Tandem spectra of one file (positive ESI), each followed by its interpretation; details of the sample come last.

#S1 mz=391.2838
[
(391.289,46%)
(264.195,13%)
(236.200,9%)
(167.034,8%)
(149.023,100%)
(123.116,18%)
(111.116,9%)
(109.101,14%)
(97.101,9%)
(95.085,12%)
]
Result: C24H39O4+; most likely C24H38O4 as [M+H]+. No structure assigned. RT = 33.5 min.
Peak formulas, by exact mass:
95.085: C7H11+
97.101: C7H13+
109.101: C8H13+
111.116: C8H15+
123.116: C9H15+
149.023: C8H5O3+
167.034: C8H7O4+

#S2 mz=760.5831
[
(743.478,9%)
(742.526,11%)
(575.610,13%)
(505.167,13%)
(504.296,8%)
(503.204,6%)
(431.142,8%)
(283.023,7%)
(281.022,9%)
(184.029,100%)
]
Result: Composition C42H83NO8P+; not identified further. Class: Glycerophospholipids. RT = 33.6 min.
Peak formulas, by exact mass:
184.029: C8H9O3P+•
575.610: C40H79O+

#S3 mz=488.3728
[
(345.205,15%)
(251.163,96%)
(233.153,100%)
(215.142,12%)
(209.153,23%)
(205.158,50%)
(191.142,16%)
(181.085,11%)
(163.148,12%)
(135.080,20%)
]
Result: Composition C30H50NO4+; not identified further. RT = 34.3 min.
Peak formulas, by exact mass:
135.080: C9H11O+
163.148: C12H19+
181.085: C10H13O3+
191.142: C13H19O+
205.158: C14H21O+
209.153: C13H21O2+
215.142: C15H19O+
233.153: C15H21O2+
251.163: C15H23O3+
345.205: C21H29O4+

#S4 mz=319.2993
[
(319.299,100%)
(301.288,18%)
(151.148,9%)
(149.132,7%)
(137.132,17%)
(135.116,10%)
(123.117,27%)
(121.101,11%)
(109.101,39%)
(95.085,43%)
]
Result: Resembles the [M+H-H2O]+ spectrum of FA 18:2 (m/z 263.2369); the precursor differs by +C4H8. That gives C22H39O+. Likely change: C4H8 more (longer chain). RT = 34.5 min.
Peak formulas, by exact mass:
95.085: C7H11+
109.101: C8H13+
121.101: C9H13+
123.117: C9H15+
135.116: C10H15+
137.132: C10H17+
149.132: C11H17+
151.148: C11H19+
301.288: C22H37+ (loss of H2O)
319.299: precursor

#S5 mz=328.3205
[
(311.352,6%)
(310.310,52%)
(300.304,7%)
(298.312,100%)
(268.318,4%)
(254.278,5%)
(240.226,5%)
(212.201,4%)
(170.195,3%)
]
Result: Composition C20H42NO2+; not identified further. RT = 35.2 min.
Peak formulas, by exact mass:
212.201: C13H26NO+
298.312: C19H40NO+ (loss of CH2O)
310.310: C20H40NO+ (loss of H2O)
Ranked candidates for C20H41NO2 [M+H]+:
N,N-Dimethylsphingosine, CCCCCCCCCCCCCC=CC(O)C(CO)N(C)C: 20%
6-(tetradecylamino)hexanoic acid, CCCCCCCCCCCCCCNCCCCCC(=O)O: 9%
NAE 18:0, CCCCCCCCCCCCCCCCCC(=O)NCCO: 6%
other: 65%

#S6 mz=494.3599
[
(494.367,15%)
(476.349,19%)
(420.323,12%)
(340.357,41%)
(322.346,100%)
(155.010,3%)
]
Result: [M+H]+ of LPE O-20:1, C25H52NO6P. RT = 35.3 min.
Peak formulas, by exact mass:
322.346: C22H44N+
340.357: C22H46NO+
420.323: C22H47NO4P+ (loss of C3H6O2)
476.349: C25H51NO5P+ (loss of H2O)

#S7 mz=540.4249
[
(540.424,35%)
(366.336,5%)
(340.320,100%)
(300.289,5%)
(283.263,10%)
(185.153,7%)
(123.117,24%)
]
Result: C31H58NO6+; most likely C31H57NO6 as [M+H]+. No structure assigned. Class: Fatty Acyls. RT = 35.5 min.
Peak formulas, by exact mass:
123.117: C9H15+
185.153: C11H21O2+
283.263: C18H35O2+
300.289: C18H38NO2+
340.320: C21H42NO2+
366.336: C23H44NO2+
540.424: precursor
Ranked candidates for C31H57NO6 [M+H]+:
CCCCCCCCCCCCCCCC(=O)OCCN1C(C)(C)CC(OC(=O)CCC(=O)O)CC1(C)C (in silico): 22%
other: 78%

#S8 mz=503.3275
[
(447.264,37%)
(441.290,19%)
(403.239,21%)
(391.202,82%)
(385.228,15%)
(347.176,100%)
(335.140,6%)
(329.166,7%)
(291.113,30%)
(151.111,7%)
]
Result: C30H48O4P+; most likely C30H47O4P as [M+H]+. No structure assigned. RT = 36.0 min.
Peak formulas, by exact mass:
151.111: C10H15O+
291.113: C16H20O3P+
335.140: C18H24O4P+
347.176: C20H28O3P+
391.202: C22H32O4P+
403.239: C24H36O3P+
447.264: C26H40O4P+ (loss of C4H8)
Ranked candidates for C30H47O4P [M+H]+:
bis(2,4-ditert-butylphenyl) 2-hydroxyethyl phosphite, CC(C)(C)c1ccc(OP(OCCO)Oc2ccc(C(C)(C)C)cc2C(C)(C)C)c(C(C)(C)C)c1: 24%
other: 76%

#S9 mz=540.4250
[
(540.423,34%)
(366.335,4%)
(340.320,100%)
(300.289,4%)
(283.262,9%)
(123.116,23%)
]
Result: C31H58NO6+; most likely C31H57NO6 as [M+H]+. No structure assigned. Class: Fatty Acyls. RT = 36.6 min.
Peak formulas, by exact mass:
123.116: C9H15+
283.262: C18H35O2+
300.289: C18H38NO2+
340.320: C21H42NO2+
366.335: C23H44NO2+
540.423: precursor
Ranked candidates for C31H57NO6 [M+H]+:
CCCCCCCCCCCCCCCC(=O)OCCN1C(C)(C)CC(OC(=O)CCC(=O)O)CC1(C)C (in silico): 22%
other: 78%

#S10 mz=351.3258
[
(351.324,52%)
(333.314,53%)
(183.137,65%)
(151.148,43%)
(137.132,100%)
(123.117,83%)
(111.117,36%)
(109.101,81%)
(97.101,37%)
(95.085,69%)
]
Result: Composition C23H43O2+; not identified further. RT = 36.7 min.
Peak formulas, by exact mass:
95.085: C7H11+
97.101: C7H13+
109.101: C8H13+
111.117: C8H15+
123.117: C9H15+
137.132: C10H17+
151.148: C11H19+
183.137: C11H19O2+
333.314: C23H41O+ (loss of H2O)
351.324: precursor

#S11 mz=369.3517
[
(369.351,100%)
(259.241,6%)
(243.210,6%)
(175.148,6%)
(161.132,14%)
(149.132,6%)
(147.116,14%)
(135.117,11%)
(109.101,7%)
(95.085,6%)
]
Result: Composition C27H45+; not identified further. Class: Steroids and steroid derivatives. RT = 37.2 min.
Peak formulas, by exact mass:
95.085: C7H11+
109.101: C8H13+
135.117: C10H15+
147.116: C11H15+
149.132: C11H17+
161.132: C12H17+
175.148: C13H19+
243.210: C18H27+
259.241: C19H31+
369.351: precursor

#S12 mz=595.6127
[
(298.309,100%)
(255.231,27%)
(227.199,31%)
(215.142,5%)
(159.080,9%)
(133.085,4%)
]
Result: Composition C38H79N2O2+; not identified further. RT = 37.6 min.
Peak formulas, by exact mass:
227.199: C14H27O2+
255.231: C16H31O2+
298.309: C19H40NO+

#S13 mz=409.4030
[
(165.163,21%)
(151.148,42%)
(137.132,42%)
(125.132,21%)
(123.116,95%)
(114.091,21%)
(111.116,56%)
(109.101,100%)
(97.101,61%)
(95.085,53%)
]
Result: C27H53O2+; most likely C27H52O2 as [M+H]+. No structure assigned. RT = 37.9 min.
Peak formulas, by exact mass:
95.085: C7H11+
97.101: C7H13+
109.101: C8H13+
111.116: C8H15+
123.116: C9H15+
125.132: C9H17+
137.132: C10H17+
151.148: C11H19+
165.163: C12H21+

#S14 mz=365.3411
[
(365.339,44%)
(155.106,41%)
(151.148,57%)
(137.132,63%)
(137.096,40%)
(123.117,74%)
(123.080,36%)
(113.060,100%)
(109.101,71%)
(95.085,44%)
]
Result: Composition C24H45O2+; not identified further. RT = 39.1 min.
Peak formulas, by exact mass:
95.085: C7H11+
109.101: C8H13+
113.060: C6H9O2+
123.080: C8H11O+
123.117: C9H15+
137.096: C9H13O+
137.132: C10H17+
151.148: C11H19+
155.106: C9H15O2+
365.339: precursor

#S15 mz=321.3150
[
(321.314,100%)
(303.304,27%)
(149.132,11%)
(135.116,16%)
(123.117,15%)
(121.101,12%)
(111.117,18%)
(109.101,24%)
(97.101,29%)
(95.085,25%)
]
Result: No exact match. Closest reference: Lactobacillic acid, CCCCCCC1CC1CCCCCCCCCC(=O)O ([M+H-H2O]+ 279.2682), shifted by +42.0470 (+C3H6). That gives C22H41O+. RT = 40.5 min.
Peak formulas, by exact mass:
95.085: C7H11+
97.101: C7H13+
109.101: C8H13+
111.117: C8H15+
121.101: C9H13+
123.117: C9H15+
135.116: C10H15+
149.132: C11H17+
303.304: C22H39+ (loss of H2O)
321.314: precursor

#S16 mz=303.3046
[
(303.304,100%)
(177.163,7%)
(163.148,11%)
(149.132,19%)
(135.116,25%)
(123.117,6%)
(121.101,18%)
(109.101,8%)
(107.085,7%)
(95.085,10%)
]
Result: Composition C22H39+; not identified further. RT = 40.7 min.
Peak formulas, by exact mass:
95.085: C7H11+
107.085: C8H11+
109.101: C8H13+
121.101: C9H13+
123.117: C9H15+
135.116: C10H15+
149.132: C11H17+
163.148: C12H19+
177.163: C13H21+
303.304: precursor
Ranked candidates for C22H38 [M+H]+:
CCC=CCC=CCC=CCC=CCCCCCCCCC (in silico): 11%
other: 89%

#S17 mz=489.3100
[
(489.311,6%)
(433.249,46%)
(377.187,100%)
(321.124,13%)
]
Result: C29H46O4P+; most likely C29H45O4P as [M+H]+. No structure assigned. RT = 40.7 min.
Peak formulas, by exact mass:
321.124: C17H22O4P+
377.187: C21H30O4P+
433.249: C25H38O4P+ (loss of C4H8)
489.311: precursor
Ranked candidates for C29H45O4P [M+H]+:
bis(2,4-ditert-butylphenyl) methyl phosphate, COP(=O)(Oc1ccc(C(C)(C)C)cc1C(C)(C)C)Oc1ccc(C(C)(C)C)cc1C(C)(C)C: 20%
other: 80%

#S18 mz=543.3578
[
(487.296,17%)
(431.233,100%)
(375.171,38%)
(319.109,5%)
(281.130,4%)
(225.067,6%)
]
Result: C33H52O4P+; most likely C33H51O4P as [M+H]+. No structure assigned. RT = 41.0 min.
Peak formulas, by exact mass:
225.067: C11H14O3P+
319.109: C17H20O4P+
375.171: C21H28O4P+
431.233: C25H36O4P+
487.296: C29H44O4P+ (loss of C4H8)

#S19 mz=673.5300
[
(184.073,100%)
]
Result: [M+H]+ of SM 32:2;O2, C37H73N2O6P (rule-based lipid annotation). RT = 41.1 min.
Peak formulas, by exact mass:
184.073: C5H15NO4P+

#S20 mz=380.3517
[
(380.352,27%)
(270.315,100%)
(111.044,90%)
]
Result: C24H46NO2+; most likely C24H45NO2 as [M+H]+. No structure assigned. RT = 42.6 min.
Peak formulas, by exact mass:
111.044: C6H7O2+
270.315: C18H40N+
380.352: precursor
Ranked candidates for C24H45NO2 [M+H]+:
CCCCCCCCCCCCCCCCCCNCc1ccc(CO)o1 (in silico): 23%
other: 77%

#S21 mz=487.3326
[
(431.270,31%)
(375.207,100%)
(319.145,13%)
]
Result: C30H48O3P+; most likely C30H47O3P as [M+H]+. No structure assigned. RT = 43.5 min.
Peak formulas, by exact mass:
319.145: C18H24O3P+
375.207: C22H32O3P+
431.270: C26H40O3P+ (loss of C4H8)
Ranked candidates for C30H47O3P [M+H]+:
CCP(=O)(Oc1ccc(C(C)(C)C)cc1C(C)(C)C)Oc1ccc(C(C)(C)C)cc1C(C)(C)C (in silico): 8%
bis(2,4-ditert-butyl-6-methylphenyl) hydrogen phosphite, Cc1cc(C(C)(C)C)cc(C(C)(C)C)c1OP(O)Oc1c(C)cc(C(C)(C)C)cc1C(C)(C)C: 6%
bis(2,4-ditert-butylphenyl) ethyl phosphite, CCOP(Oc1ccc(C(C)(C)C)cc1C(C)(C)C)Oc1ccc(C(C)(C)C)cc1C(C)(C)C: 4%
bis(2,6-ditert-butyl-4-methylphenyl) hydrogen phosphite, Cc1cc(C(C)(C)C)c(OP(O)Oc2c(C(C)(C)C)cc(C)cc2C(C)(C)C)c(C(C)(C)C)c1: 4%
other: 78%

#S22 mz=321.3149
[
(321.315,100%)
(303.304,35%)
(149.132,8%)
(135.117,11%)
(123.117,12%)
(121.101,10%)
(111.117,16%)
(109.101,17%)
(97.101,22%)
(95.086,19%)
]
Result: Composition C22H41O+; not identified further. Class: Fatty Acyls. RT = 45.1 min.
Peak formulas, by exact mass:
95.086: C7H11+
97.101: C7H13+
109.101: C8H13+
111.117: C8H15+
121.101: C9H13+
123.117: C9H15+
135.117: C10H15+
149.132: C11H17+
303.304: C22H39+ (loss of H2O)
321.315: precursor

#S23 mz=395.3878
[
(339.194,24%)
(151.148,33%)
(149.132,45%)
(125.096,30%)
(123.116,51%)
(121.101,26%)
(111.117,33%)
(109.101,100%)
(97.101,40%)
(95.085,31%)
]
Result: C26H51O2+; most likely C26H50O2 as [M+H]+. No structure assigned. RT = 46.0 min.
Peak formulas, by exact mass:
95.085: C7H11+
97.101: C7H13+
109.101: C8H13+
111.117: C8H15+
121.101: C9H13+
123.116: C9H15+
125.096: C8H13O+
149.132: C11H17+
151.148: C11H19+

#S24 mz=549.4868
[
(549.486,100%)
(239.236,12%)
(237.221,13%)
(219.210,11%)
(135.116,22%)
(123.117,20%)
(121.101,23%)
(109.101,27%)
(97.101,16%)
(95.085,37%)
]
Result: C35H65O4+; most likely C35H66O5 as [M+H-H2O]+. No structure assigned. Class: Glycerolipids. RT = 46.7 min.
Peak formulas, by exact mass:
95.085: C7H11+
97.101: C7H13+
109.101: C8H13+
121.101: C9H13+
123.117: C9H15+
135.116: C10H15+
219.210: C16H27+
237.221: C16H29O+
239.236: C16H31O+
549.486: precursor

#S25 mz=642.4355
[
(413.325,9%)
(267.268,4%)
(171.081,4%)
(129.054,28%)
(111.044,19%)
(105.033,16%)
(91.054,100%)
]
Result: C38H60NO7+; most likely C38H56O7 as [M+NH4]+. No structure assigned. RT = 46.7 min.
Peak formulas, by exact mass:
91.054: C7H7+
105.033: C7H5O+
111.044: C6H7O2+
129.054: C6H9O3+
267.268: C18H35O+
413.325: C24H45O5+
Ranked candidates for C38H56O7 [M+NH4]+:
CCCCCCCCCCCCCCCCCC(=O)OCC(O)C1OC(c2ccccc2)OC2COC(c3ccccc3)OC21: 6%
CC(C)CCCCCCCCCCCCCCC(=O)OCC(O)C1OC(c2ccccc2)OC2COC(c3ccccc3)OC21: 4%
other: 90%

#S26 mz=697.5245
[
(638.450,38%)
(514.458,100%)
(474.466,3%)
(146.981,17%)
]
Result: [M+Na]+ of SM 32:1;O2, C37H75N2O6P. RT = 47.0 min.
Peak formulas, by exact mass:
146.981: C2H5NaO4P+
638.450: C34H66NNaO6P+ (loss of C3H9N)

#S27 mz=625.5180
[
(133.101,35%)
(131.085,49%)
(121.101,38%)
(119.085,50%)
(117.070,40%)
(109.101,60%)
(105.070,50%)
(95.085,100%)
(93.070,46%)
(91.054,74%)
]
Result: C41H69O4+; most likely C41H70O5 as [M+H-H2O]+. No structure assigned. Class: Glycerolipids. RT = 48.0 min.
Peak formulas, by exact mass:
91.054: C7H7+
93.070: C7H9+
95.085: C7H11+
105.070: C8H9+
109.101: C8H13+
117.070: C9H9+
119.085: C9H11+
121.101: C9H13+
131.085: C10H11+
133.101: C10H13+

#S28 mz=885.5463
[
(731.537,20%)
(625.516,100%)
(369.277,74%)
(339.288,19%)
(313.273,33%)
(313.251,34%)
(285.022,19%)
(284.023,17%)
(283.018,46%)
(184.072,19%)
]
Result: C47H82O13P+; most likely C47H81O13P as [M+H]+. No structure assigned. Class: Glycerophospholipids. RT = 48.1 min.
Peak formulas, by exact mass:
184.072: C9H12O4+•
313.251: C22H33O+
313.273: C19H37O3+
339.288: C21H39O3+

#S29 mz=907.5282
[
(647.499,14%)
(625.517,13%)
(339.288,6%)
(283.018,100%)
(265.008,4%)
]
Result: C47H81NaO13P+; most likely C47H81O13P as [M+Na]+. No structure assigned. Class: Glycerophospholipids. RT = 48.2 min.
Peak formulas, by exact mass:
265.008: C6H11NaO8P+
283.018: C6H13NaO9P+
339.288: C21H39O3+

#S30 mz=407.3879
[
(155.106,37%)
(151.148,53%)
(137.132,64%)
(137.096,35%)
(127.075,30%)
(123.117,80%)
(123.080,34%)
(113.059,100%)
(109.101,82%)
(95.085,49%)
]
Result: Composition C27H51O2+; not identified further. RT = 48.7 min.
Peak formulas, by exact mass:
95.085: C7H11+
109.101: C8H13+
113.059: C6H9O2+
123.080: C8H11O+
123.117: C9H15+
127.075: C7H11O2+
137.096: C9H13O+
137.132: C10H17+
151.148: C11H19+
155.106: C9H15O2+

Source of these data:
Sample origin: Homo sapiens
Instrument: LTQ Orbitrap Velos
Study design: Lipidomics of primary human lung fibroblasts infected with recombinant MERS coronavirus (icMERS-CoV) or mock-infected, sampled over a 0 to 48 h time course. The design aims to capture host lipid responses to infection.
Material: primary lung fibroblasts
Time: 24 h
Treatment: icMERS-CoV infection
Method: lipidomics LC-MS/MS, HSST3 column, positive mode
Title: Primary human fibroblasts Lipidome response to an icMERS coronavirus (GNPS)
